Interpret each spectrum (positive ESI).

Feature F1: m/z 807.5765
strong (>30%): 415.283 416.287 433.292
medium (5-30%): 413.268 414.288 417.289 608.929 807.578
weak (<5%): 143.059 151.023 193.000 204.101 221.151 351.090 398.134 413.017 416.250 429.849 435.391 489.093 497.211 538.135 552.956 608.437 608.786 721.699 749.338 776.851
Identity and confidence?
Composition C48H80NaO8+; not identified further. Retention 248 s.
Peaks:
497.211 C26H34NaO8+
807.578 C48H80NaO8+ precursor

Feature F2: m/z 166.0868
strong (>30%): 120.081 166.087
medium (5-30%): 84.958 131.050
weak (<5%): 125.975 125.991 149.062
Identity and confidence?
[M+H]+ of C9H11NO2: Phenylalanine, NC(Cc1ccccc1)C(=O)O. Retention 35 s.
Peaks:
120.081 C8H10N+ phenylalanine immonium
131.050 C9H7O+ (loss of H2O + NH3)
166.087 C9H12NO2+ precursor
Chance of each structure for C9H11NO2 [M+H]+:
Phenylalanine, NC(Cc1ccccc1)C(=O)O 91%
other 9%

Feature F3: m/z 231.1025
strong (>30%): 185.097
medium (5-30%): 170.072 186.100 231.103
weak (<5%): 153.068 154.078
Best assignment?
C14H15O3+; most likely C14H14O3 as [M+H]+. No structure assigned. Class: Naphthalenes. Retention 218 s.
Peaks:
185.097 C13H13O+ (loss of CH2O2)
231.103 C14H15O3+ precursor

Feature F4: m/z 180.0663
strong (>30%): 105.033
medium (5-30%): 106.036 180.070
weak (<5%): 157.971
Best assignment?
Composition C9H10NO3+; not identified further. Retention 122 s.
Peaks:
105.033 C7H5O+ (loss of C2H5NO2)

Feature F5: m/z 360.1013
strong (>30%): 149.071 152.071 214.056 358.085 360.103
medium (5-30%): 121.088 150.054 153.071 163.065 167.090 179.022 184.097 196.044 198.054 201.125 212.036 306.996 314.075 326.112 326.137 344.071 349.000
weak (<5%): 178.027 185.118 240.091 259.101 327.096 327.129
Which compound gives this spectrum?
C17H18N3O4S+; most likely C17H17N3O4S as [M+H]+. No structure assigned. Retention 155 s.
Peaks:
121.088 C8H11N+•
149.071 C8H9N2O+
150.054 C8H8NO2+
152.071 C8H10NO2+
184.097 C9H14NO3+
196.044 C9H10NO2S+
214.056 C12H10N2S+•
326.112 C17H16N3O4+ (loss of H2S)
344.071 C16H14N3O4S+ (loss of CH4)
360.103 C17H18N3O4S+ precursor

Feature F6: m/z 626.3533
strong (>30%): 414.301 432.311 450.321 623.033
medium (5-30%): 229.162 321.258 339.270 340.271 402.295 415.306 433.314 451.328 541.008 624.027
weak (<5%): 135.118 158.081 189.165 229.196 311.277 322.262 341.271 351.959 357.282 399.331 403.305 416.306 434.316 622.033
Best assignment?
C32H52NO11+; most likely C32H51NO11 as [M+H]+. No structure assigned. Class: Steroids and steroid derivatives. Retention 205 s.
Peaks:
321.258 C24H33+
339.270 C24H35O+
414.301 C26H40NO3+
432.311 C26H42NO4+
450.321 C26H44NO5+
451.328 C23H47O8+
Chance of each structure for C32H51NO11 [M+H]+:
Glycochenodeoxycholic acid 3-glucuronide, CC(CCC(=O)NCC(=O)O)C1CCC2C3C(O)CC4CC(OC5OC(C(=O)O)C(O)C(O)C5O)CCC4(C)C3CCC12C 23%
CC(CCC(=O)NCC(=O)O)C1CCC2C3CCC4CC(OC5OC(C(=O)O)C(O)C(O)C5O)CCC4(C)C3CC(O)C12C (in silico) 8%
other 69%

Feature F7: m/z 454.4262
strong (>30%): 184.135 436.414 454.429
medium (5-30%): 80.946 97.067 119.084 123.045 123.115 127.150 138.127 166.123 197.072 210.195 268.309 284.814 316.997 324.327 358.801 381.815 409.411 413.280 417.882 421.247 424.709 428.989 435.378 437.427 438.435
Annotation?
Composition C28H56NO3+; not identified further. Retention 352 s.
Peaks:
138.127 C9H16N+
166.123 C10H16NO+
324.327 C21H42NO+
436.414 C28H54NO2+ (loss of H2O)
454.429 C28H56NO3+ precursor

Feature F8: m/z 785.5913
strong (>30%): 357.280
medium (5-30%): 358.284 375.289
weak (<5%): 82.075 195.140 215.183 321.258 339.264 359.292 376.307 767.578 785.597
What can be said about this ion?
Composition C48H81O8+; not identified further. Class: Steroids and steroid derivatives. Retention 247 s.
Peaks:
357.280 C24H37O2+
375.289 C24H39O3+
785.597 C48H81O8+ precursor

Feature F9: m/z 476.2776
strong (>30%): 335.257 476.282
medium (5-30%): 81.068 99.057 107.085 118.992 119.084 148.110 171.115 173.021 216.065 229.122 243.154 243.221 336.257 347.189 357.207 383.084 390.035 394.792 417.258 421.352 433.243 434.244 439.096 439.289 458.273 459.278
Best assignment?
Fragments are those of a lysophosphatidylethanolamine. Mass fits LPE 18:3, C23H42NO7P, as [M+H]+. Double-bond position and branching are not determined. Retention 243 s.
Peaks:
107.085 C8H11+
173.021 C3H10O6P+
216.065 C12H10NO3+
229.122 C15H17O2+
335.257 C21H35O3+
357.207 C22H29O4+
476.282 C23H43NO7P+ precursor

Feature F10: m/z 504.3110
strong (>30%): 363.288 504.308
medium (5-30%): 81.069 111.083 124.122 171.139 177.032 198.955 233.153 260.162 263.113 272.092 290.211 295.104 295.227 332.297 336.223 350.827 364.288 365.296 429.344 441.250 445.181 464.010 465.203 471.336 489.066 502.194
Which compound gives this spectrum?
lysophosphatidylethanolamine; LPE 20:3; C25H46NO7P; [M+H]+. The chain is known only by its carbons and double bonds. Retention 260 s.
Peaks:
81.069 C6H9+
171.139 C10H19O2+
177.032 C6H10O4P+
233.153 C15H21O2+
290.211 C18H28NO2+
295.227 C18H31O3+
363.288 C23H39O3+

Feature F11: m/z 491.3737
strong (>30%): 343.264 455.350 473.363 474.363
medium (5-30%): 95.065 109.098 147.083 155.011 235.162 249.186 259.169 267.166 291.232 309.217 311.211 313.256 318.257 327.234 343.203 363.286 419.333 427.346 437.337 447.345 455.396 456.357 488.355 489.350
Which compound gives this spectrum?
Composition C30H51O5+; not identified further. Retention 288 s.
Peaks:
249.186 C16H25O2+
259.169 C17H23O2+
291.232 C19H31O2+
343.264 C23H35O2+
447.345 C28H47O4+ (loss of C2H4O)
455.350 C30H47O3+ (loss of 2 H2O)
456.357 C30H48O3+•
473.363 C30H49O4+ (loss of H2O)

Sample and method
Source: Homo sapiens
Instrument: maXis
Preparation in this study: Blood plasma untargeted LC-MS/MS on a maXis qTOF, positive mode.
Time: 300 min after dosing
Clinical group: before antibiotics
Material: blood plasma
Method: LC-MS/MS positive mode maXis
Treatment: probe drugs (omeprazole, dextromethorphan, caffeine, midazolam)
Project: INN - Drug Metabolism Blood
Repository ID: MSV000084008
